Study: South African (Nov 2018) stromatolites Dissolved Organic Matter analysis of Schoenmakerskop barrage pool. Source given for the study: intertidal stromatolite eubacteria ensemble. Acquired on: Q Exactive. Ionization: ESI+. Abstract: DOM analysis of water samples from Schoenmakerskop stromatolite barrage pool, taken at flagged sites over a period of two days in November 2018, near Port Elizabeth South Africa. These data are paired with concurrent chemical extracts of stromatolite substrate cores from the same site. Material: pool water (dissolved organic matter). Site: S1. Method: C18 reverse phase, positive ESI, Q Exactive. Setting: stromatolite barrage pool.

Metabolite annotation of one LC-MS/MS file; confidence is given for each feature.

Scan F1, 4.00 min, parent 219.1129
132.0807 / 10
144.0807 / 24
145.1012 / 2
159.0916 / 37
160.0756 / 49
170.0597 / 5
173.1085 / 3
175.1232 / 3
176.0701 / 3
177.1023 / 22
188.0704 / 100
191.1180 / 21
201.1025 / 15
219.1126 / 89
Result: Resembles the [M+H]+ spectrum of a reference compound (O=C(O)CNCc1c[nH]c2ccccc12, m/z 205.0972); the precursor differs by +CH2. Ion C12H15N2O2+, neutral C12H14N2O2. Treat the relationship as a lead only.
Annotated peaks: m/z 219.1126 C12H15N2O2+ (precursor); m/z 188.0704 C11H10NO2+ (CH5N lost); m/z 170.0597 C11H8NO+ (CH7NO lost); m/z 160.0756 C10H10NO+ (C2H5NO lost); m/z 159.0916 C10H11N2+ (C2H4O2 lost); m/z 144.0807 C10H10N+ (C2H5NO2 lost); m/z 132.0807 C9H10N+ (C3H5NO2 lost)

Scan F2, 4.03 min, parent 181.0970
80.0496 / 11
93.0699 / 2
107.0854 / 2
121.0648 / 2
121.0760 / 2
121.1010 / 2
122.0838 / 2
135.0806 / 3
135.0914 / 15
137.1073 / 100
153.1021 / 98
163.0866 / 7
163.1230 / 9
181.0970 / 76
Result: Composition C9H13N2O2+; not identified further. Likely class: Diazines.
Annotated peaks: m/z 181.0970 C9H13N2O2+ (precursor); m/z 163.0866 C9H11N2O+ (H2O lost); m/z 153.1021 C8H13N2O+ (CO lost); m/z 137.1073 C8H13N2+ (CO2 lost); m/z 135.0914 C8H11N2+ (CH2O2 lost); m/z 80.0496 C5H6N+

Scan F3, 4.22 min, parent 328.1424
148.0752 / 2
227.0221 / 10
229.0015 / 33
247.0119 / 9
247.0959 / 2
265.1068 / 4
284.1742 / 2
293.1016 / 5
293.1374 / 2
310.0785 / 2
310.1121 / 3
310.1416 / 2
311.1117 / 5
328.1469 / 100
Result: Not annotated.

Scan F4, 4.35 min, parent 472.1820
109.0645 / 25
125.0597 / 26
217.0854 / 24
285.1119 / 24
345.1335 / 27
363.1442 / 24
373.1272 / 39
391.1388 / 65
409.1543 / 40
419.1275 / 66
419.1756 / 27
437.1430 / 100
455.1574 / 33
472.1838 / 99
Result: C21H30NO11+; most likely C21H26O11 as [M+NH4]+. No structure assigned.
Annotated peaks: m/z 472.1838 C21H30NO11+ (precursor); m/z 437.1430 C21H25O10+ (H2O + NH3 lost); m/z 391.1388 C20H23O8+ (CH7NO3 lost); m/z 373.1272 C20H21O7+ (CH9NO4 lost); m/z 363.1442 C19H23O7+; m/z 345.1335 C19H21O6+; m/z 217.0854 C13H13O3+; m/z 125.0597 C7H9O2+; m/z 109.0645 C7H9O+

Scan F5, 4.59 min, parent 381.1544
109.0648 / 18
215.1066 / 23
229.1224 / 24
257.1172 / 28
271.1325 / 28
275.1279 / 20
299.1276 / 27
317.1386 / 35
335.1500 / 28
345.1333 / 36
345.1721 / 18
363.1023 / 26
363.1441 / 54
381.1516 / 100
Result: Unknown.

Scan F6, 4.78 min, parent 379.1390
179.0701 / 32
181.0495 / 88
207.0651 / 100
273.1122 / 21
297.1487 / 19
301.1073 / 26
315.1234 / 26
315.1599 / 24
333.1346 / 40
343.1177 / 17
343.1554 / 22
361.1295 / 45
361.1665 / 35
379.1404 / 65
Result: Composition C19H23O8+; not identified further.
Annotated peaks: m/z 379.1404 C19H23O8+ (precursor); m/z 343.1177 C19H19O6+ (2 H2O lost); m/z 315.1234 C18H19O5+ (CH2O2 + H2O lost); m/z 301.1073 C17H17O5+ (C2H6O3 lost); m/z 273.1122 C16H17O4+; m/z 207.0651 C11H11O4+; m/z 181.0495 C9H9O4+; m/z 179.0701 C10H11O3+

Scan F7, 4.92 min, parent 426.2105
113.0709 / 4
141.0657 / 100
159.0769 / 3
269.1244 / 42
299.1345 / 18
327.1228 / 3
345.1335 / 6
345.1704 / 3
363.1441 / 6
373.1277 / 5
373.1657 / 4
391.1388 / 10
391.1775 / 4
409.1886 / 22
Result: No annotation.

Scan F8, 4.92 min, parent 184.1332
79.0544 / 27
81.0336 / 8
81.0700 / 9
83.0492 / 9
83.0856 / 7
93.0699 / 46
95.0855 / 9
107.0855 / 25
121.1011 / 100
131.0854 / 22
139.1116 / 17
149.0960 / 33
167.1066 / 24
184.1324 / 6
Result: Composition C10H18NO2+; not identified further.
Annotated peaks: m/z 184.1324 C10H18NO2+ (precursor); m/z 167.1066 C10H15O2+ (NH3 lost); m/z 149.0960 C10H13O+ (H2O + NH3 lost); m/z 139.1116 C9H15O+ (CH3NO lost); m/z 131.0854 C10H11+ (2 H2O + NH3 lost); m/z 121.1011 C9H13+ (CH5NO2 lost); m/z 107.0855 C8H11+ (C2H7NO2 lost); m/z 95.0855 C7H11+ (C3H7NO2 lost); m/z 93.0699 C7H9+ (C3H9NO2 lost); m/z 83.0856 C6H11+; m/z 83.0492 C5H7O+; m/z 81.0700 C6H9+; m/z 81.0336 C5H5O+; m/z 79.0544 C6H7+

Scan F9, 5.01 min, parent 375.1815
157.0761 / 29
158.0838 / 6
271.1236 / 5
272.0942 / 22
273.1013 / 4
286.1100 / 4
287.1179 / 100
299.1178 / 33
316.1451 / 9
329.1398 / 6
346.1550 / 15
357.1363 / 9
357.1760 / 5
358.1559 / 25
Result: Composition C22H23N4O2+; not identified further.
Annotated peaks: m/z 358.1559 C22H20N3O2+ (NH3 lost); m/z 346.1550 C21H20N3O2+ (CH3N lost); m/z 329.1398 C20H17N4O+ (C2H6O lost); m/z 316.1451 C20H18N3O+ (C2H5NO lost); m/z 299.1178 C20H15N2O+ (C2H8N2O lost); m/z 287.1179 C19H15N2O+ (C3H8N2O lost); m/z 273.1013 C18H13N2O+; m/z 272.0942 C18H12N2O+•; m/z 271.1236 C19H15N2+; m/z 157.0761 C10H9N2+

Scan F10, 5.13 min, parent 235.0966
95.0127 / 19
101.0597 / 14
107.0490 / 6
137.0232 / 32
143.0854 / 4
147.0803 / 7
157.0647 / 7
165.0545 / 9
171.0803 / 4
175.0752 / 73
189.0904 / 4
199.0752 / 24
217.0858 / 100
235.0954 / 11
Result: Composition C13H15O4+; not identified further.
Annotated peaks: m/z 235.0954 C13H15O4+ (precursor); m/z 217.0858 C13H13O3+ (H2O lost); m/z 199.0752 C13H11O2+ (2 H2O lost); m/z 189.0904 C12H13O2+ (CH2O2 lost); m/z 175.0752 C11H11O2+ (C2H4O2 lost); m/z 171.0803 C12H11O+ (CH2O2 + H2O lost); m/z 165.0545 C9H9O3+ (C4H6O lost); m/z 157.0647 C11H9O+ (C2H6O3 lost); m/z 147.0803 C10H11O+ (C3H4O3 lost); m/z 137.0232 C7H5O3+ (C6H10O lost); m/z 107.0490 C7H7O+; m/z 101.0597 C5H9O2+; m/z 95.0127 C5H3O2+

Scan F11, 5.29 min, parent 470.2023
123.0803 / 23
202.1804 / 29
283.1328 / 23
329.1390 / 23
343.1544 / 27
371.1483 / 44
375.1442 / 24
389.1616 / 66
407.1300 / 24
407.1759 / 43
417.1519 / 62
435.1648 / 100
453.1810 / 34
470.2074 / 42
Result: Composition C22H32NO10+; not identified further.
Annotated peaks: m/z 470.2074 C22H32NO10+ (precursor); m/z 435.1648 C22H27O9+ (H2O + NH3 lost); m/z 375.1442 C20H23O7+ (C2H9NO3 lost); m/z 371.1483 C21H23O6+ (CH9NO4 lost); m/z 343.1544 C20H23O5+; m/z 329.1390 C19H21O5+; m/z 202.1804 C11H24NO2+; m/z 123.0803 C8H11O+

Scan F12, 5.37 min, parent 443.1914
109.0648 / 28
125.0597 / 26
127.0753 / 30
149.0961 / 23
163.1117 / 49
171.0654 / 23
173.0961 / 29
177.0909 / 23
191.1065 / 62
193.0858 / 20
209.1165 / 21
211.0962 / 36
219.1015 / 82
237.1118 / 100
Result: C21H31O10+; most likely C21H30O10 as [M+H]+. No structure assigned.
Annotated peaks: m/z 237.1118 C13H17O4+; m/z 219.1015 C13H15O3+; m/z 211.0962 C11H15O4+; m/z 209.1165 C12H17O3+; m/z 193.0858 C11H13O3+; m/z 191.1065 C12H15O2+; m/z 177.0909 C11H13O2+; m/z 173.0961 C12H13O+; m/z 171.0654 C8H11O4+; m/z 163.1117 C11H15O+; m/z 149.0961 C10H13O+; m/z 127.0753 C7H11O2+; m/z 125.0597 C7H9O2+; m/z 109.0648 C7H9O+

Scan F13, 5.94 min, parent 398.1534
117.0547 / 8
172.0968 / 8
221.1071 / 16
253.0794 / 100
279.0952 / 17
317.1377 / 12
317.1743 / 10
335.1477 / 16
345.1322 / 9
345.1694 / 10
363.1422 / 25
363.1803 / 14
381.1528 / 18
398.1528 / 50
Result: C21H24N3O3S+; most likely C21H23N3O3S as [M+H]+. No structure assigned. Likely class: Benzothiazepines.
Annotated peaks: m/z 398.1528 C21H24N3O3S+ (precursor); m/z 279.0952 C17H15N2S+; m/z 253.0794 C15H13N2S+; m/z 221.1071 C15H13N2+; m/z 172.0968 C8H14NO3+; m/z 117.0547 C5H9O3+
Candidates for C21H23N3O3S [M+H]+, with the chance of each: O=C(O)COCCN1CCN(C2=Nc3ccccc3Sc3ccccc32)CC1 0.47; none of these 0.53

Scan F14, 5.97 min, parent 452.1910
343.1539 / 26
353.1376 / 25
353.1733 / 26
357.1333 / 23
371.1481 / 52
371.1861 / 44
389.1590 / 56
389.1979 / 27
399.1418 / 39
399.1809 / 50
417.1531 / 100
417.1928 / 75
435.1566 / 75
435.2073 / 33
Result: C22H30NO9+; most likely C22H26O9 as [M+NH4]+. No structure assigned.
Annotated peaks: m/z 417.1531 C22H25O8+ (H2O + NH3 lost); m/z 389.1590 C21H25O7+ (CH5NO2 lost); m/z 371.1481 C21H23O6+ (CH7NO3 lost); m/z 357.1333 C20H21O6+ (C2H9NO3 lost); m/z 353.1376 C21H21O5+ (CH9NO4 lost); m/z 343.1539 C20H23O5+

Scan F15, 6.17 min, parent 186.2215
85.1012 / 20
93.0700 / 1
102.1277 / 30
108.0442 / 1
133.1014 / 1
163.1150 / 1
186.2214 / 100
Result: Composition C12H28N+; not identified further. Likely class: Organonitrogen compounds.
Annotated peaks: m/z 186.2214 C12H28N+ (precursor); m/z 102.1277 C6H16N+ (C6H12 lost); m/z 85.1012 C6H13+

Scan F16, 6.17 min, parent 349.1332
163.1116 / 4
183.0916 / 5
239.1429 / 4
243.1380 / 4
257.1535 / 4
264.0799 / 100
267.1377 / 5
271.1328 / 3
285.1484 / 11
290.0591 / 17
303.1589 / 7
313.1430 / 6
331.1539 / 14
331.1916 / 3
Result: [M+H]+ of C16H20N4O3S: Torasemide, Cc1cccc(Nc2ccncc2S(=O)(=O)NC(=O)NC(C)C)c1, or an isomer much like it.
Annotated peaks: m/z 290.0591 C13H12N3O3S+ (C3H9N lost); m/z 264.0799 C12H14N3O2S+ (C4H7NO lost); m/z 163.1116 C11H15O+
Candidates for C16H20N4O3S [M+H]+, with the chance of each: Torasemide, Cc1cccc(Nc2ccncc2S(=O)(=O)NC(=O)NC(C)C)c1 0.31; none of these 0.69

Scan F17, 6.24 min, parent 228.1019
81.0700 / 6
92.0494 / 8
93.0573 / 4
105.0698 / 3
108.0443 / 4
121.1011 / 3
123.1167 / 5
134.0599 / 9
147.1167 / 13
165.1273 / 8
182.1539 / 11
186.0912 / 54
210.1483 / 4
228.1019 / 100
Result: C14H14NO2+; most likely C14H13NO2 as [M+H]+. No structure assigned.
Annotated peaks: m/z 228.1019 C14H14NO2+ (precursor); m/z 186.0912 C12H12NO+ (C2H2O lost); m/z 134.0599 C8H8NO+ (C6H6O lost); m/z 108.0443 C6H6NO+; m/z 105.0698 C8H9+; m/z 92.0494 C6H6N+; m/z 81.0700 C6H9+
Candidates for C14H13NO2 [M+H]+, with the chance of each: N-(4-hydroxyphenyl)-N-phenylacetamide, CC(=O)N(c1ccccc1)c1ccc(O)cc1 (in silico) 0.12; N-(4-phenoxyphenyl)acetamide, CC(=O)Nc1ccc(Oc2ccccc2)cc1 0.08; none of these 0.80

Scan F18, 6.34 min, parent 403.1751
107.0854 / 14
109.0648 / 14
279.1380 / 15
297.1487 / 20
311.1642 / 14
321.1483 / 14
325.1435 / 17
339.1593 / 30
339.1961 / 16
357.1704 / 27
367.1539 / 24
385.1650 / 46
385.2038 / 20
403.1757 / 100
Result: Composition C22H27O7+; not identified further.
Annotated peaks: m/z 403.1757 C22H27O7+ (precursor); m/z 385.1650 C22H25O6+ (H2O lost); m/z 367.1539 C22H23O5+ (2 H2O lost); m/z 357.1704 C21H25O5+ (CH2O2 lost); m/z 339.1593 C21H23O4+ (CH2O2 + H2O lost); m/z 325.1435 C20H21O4+ (C2H6O3 lost); m/z 321.1483 C21H21O3+ (CH6O4 lost); m/z 311.1642 C20H23O3+ (C2H4O4 lost); m/z 297.1487 C19H21O3+; m/z 279.1380 C19H19O2+; m/z 109.0648 C7H9O+; m/z 107.0854 C8H11+

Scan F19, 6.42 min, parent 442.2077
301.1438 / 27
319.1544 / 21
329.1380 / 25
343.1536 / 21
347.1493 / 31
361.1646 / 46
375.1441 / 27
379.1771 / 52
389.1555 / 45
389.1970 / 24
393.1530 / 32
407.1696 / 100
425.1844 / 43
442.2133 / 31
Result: C21H32NO9+; most likely C21H28O9 as [M+NH4]+. No structure assigned.
Annotated peaks: m/z 407.1696 C21H27O8+ (H2O + NH3 lost); m/z 375.1441 C20H23O7+ (CH9NO2 lost); m/z 361.1646 C20H25O6+ (CH7NO3 lost); m/z 347.1493 C19H23O6+ (C2H9NO3 lost); m/z 343.1536 C20H23O5+ (CH9NO4 lost); m/z 329.1380 C19H21O5+; m/z 319.1544 C18H23O5+; m/z 301.1438 C18H21O4+

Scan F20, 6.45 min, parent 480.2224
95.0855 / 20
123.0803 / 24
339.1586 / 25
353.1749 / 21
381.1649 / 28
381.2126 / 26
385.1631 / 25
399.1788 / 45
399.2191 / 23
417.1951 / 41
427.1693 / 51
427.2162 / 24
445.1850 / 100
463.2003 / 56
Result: C24H34NO9+; most likely C24H30O9 as [M+NH4]+. No structure assigned.
Annotated peaks: m/z 445.1850 C24H29O8+ (H2O + NH3 lost); m/z 353.1749 C22H25O4+; m/z 339.1586 C21H23O4+; m/z 123.0803 C8H11O+; m/z 95.0855 C7H11+

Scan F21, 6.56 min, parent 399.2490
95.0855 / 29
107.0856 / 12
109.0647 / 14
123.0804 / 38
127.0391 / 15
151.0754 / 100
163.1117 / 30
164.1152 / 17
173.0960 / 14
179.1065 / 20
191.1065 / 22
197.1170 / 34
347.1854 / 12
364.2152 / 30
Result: Composition C20H35N2O6+; not identified further. This ion alone may not settle the call.
Annotated peaks: m/z 197.1170 C11H17O3+; m/z 191.1065 C12H15O2+; m/z 179.1065 C11H15O2+; m/z 173.0960 C12H13O+; m/z 163.1117 C11H15O+; m/z 151.0754 C9H11O2+; m/z 127.0391 C6H7O3+; m/z 123.0804 C8H11O+; m/z 109.0647 C7H9O+; m/z 107.0856 C8H11+; m/z 95.0855 C7H11+

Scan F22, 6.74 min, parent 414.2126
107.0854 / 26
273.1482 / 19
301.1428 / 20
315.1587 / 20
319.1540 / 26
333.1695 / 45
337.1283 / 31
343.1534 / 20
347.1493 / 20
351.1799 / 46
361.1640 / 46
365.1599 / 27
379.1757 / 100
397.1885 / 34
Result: C20H32NO8+; most likely C20H28O8 as [M+NH4]+. No structure assigned.
Annotated peaks: m/z 379.1757 C20H27O7+ (H2O + NH3 lost); m/z 365.1599 C19H25O7+ (CH7NO lost); m/z 361.1640 C20H25O6+ (2 H2O + NH3 lost); m/z 351.1799 C19H27O6+ (CH5NO2 lost); m/z 347.1493 C19H23O6+ (CH9NO2 lost); m/z 343.1534 C20H23O5+ (H9NO3 lost); m/z 337.1283 C17H21O7+ (C3H11NO lost); m/z 333.1695 C19H25O5+ (CH7NO3 lost); m/z 319.1540 C18H23O5+ (C2H9NO3 lost); m/z 315.1587 C19H23O4+ (CH9NO4 lost); m/z 301.1428 C18H21O4+; m/z 273.1482 C17H21O3+; m/z 107.0854 C8H11+

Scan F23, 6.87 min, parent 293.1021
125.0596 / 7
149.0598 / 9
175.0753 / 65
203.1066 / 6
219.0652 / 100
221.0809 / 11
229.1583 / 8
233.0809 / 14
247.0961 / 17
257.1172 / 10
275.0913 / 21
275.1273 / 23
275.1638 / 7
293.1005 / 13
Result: Composition C15H17O6+; not identified further.
Annotated peaks: m/z 293.1005 C15H17O6+ (precursor); m/z 275.0913 C15H15O5+ (H2O lost); m/z 247.0961 C14H15O4+ (CH2O2 lost); m/z 233.0809 C13H13O4+ (C2H4O2 lost); m/z 221.0809 C12H13O4+ (C3H4O2 lost); m/z 219.0652 C12H11O4+ (C3H6O2 lost); m/z 203.1066 C13H15O2+ (C2H2O4 lost); m/z 175.0753 C11H11O2+; m/z 149.0598 C9H9O2+; m/z 125.0596 C7H9O2+

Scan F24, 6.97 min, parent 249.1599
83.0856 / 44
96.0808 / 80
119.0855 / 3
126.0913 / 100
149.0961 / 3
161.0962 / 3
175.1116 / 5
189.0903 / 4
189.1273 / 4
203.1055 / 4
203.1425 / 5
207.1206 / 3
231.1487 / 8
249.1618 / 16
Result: Ion formula probably C14H21N2O2+.
Annotated peaks: m/z 249.1618 C14H21N2O2+ (precursor); m/z 231.1487 C14H19N2O+ (H2O lost); m/z 189.1273 C13H17O+ (CH4N2O lost); m/z 175.1116 C12H15O+ (C2H6N2O lost); m/z 126.0913 C7H12NO+; m/z 96.0808 C6H10N+; m/z 83.0856 C6H11+

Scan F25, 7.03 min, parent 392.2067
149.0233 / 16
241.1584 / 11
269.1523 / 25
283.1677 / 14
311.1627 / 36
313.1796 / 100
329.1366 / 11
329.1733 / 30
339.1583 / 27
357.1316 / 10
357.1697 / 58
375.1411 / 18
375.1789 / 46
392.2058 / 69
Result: C21H30NO6+; most likely C21H26O6 as [M+NH4]+. No structure assigned.
Annotated peaks: m/z 392.2058 C21H30NO6+ (precursor); m/z 357.1697 C21H25O5+ (H2O + NH3 lost); m/z 339.1583 C21H23O4+ (2 H2O + NH3 lost); m/z 313.1796 C20H25O3+ (CH5NO3 lost); m/z 241.1584 C17H21O+; m/z 149.0233 C8H5O3+

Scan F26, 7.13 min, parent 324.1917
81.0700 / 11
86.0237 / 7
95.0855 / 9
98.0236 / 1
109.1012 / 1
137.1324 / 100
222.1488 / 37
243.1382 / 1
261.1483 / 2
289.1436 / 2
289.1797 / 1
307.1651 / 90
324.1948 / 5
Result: C16H26N3O4+; most likely C16H22N2O4 as [M+NH4]+. No structure assigned.
Annotated peaks: m/z 324.1948 C16H26N3O4+ (precursor); m/z 307.1651 C16H23N2O4+ (NH3 lost); m/z 222.1488 C13H20NO2+; m/z 137.1324 C10H17+; m/z 95.0855 C7H11+; m/z 86.0237 C3H4NO2+; m/z 81.0700 C6H9+

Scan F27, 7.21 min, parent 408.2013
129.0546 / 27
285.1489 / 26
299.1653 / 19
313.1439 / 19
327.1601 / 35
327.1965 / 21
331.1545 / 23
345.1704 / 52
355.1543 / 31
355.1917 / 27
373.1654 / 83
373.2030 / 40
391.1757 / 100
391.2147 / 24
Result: C21H30NO7+; most likely C21H26O7 as [M+NH4]+. No structure assigned.
Annotated peaks: m/z 391.1757 C21H27O7+ (NH3 lost); m/z 373.1654 C21H25O6+ (H2O + NH3 lost); m/z 355.1543 C21H23O5+ (2 H2O + NH3 lost); m/z 345.1704 C20H25O5+ (CH5NO2 lost); m/z 331.1545 C19H23O5+ (C2H7NO2 lost); m/z 313.1439 C19H21O4+ (C2H9NO3 lost); m/z 285.1489 C18H21O3+; m/z 129.0546 C6H9O3+

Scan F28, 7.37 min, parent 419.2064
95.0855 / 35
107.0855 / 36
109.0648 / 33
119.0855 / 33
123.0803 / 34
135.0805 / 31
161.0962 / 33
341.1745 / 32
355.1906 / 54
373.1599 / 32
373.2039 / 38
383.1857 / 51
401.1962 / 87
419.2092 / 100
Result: Not annotated.

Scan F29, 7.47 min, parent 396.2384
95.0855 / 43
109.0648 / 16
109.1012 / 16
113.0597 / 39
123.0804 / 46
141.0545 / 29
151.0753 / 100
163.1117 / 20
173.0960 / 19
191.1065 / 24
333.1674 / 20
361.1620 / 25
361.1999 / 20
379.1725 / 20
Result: C21H34NO6+; most likely C21H30O6 as [M+NH4]+. No structure assigned.
Annotated peaks: m/z 361.1999 C21H29O5+ (H2O + NH3 lost); m/z 191.1065 C12H15O2+; m/z 173.0960 C12H13O+; m/z 163.1117 C11H15O+; m/z 151.0753 C9H11O2+; m/z 141.0545 C7H9O3+; m/z 123.0804 C8H11O+; m/z 113.0597 C6H9O2+; m/z 109.1012 C8H13+; m/z 109.0648 C7H9O+; m/z 95.0855 C7H11+

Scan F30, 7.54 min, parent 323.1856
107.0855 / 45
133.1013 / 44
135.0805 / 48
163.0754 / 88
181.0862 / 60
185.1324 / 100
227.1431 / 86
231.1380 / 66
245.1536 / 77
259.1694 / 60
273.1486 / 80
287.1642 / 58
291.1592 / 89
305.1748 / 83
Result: Unknown.

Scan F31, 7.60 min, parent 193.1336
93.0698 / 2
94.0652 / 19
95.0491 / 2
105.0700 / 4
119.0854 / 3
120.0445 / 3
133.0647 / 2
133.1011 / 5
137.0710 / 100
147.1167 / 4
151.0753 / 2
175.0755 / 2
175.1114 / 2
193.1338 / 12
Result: C11H17N2O+; most likely C11H16N2O as [M+H]+. No structure assigned.
Annotated peaks: m/z 193.1338 C11H17N2O+ (precursor); m/z 137.0710 C7H9N2O+ (C4H8 lost); m/z 133.1011 C10H13+ (CH4N2O lost); m/z 94.0652 C6H8N+ (C5H9NO lost)

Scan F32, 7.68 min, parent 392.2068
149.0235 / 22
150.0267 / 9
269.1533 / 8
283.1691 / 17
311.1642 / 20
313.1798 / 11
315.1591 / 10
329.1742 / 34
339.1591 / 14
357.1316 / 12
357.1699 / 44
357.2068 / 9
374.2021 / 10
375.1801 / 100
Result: C21H30NO6+; most likely C21H26O6 as [M+NH4]+. No structure assigned.
Annotated peaks: m/z 375.1801 C21H27O6+ (NH3 lost); m/z 357.1699 C21H25O5+ (H2O + NH3 lost); m/z 339.1591 C21H23O4+ (2 H2O + NH3 lost); m/z 329.1742 C20H25O4+ (CH5NO2 lost); m/z 315.1591 C19H23O4+ (C2H7NO2 lost); m/z 313.1798 C20H25O3+ (CH5NO3 lost); m/z 311.1642 C20H23O3+ (CH7NO3 lost); m/z 283.1691 C19H23O2+; m/z 269.1533 C18H21O2+; m/z 149.0235 C8H5O3+

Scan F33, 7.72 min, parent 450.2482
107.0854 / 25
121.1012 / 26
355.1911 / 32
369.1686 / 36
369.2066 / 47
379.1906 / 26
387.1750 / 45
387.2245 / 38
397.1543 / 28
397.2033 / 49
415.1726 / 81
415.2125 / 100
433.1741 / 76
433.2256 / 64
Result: Composition C24H36NO7+; not identified further.
Annotated peaks: m/z 415.2125 C24H31O6+ (H2O + NH3 lost); m/z 387.2245 C19H33NO7+•; m/z 379.1906 C24H27O4+ (H9NO3 lost); m/z 369.2066 C23H29O4+ (CH7NO3 lost); m/z 369.1686 C22H25O5+ (C2H11NO2 lost); m/z 355.1911 C22H27O4+ (C2H9NO3 lost); m/z 121.1012 C9H13+; m/z 107.0854 C8H11+
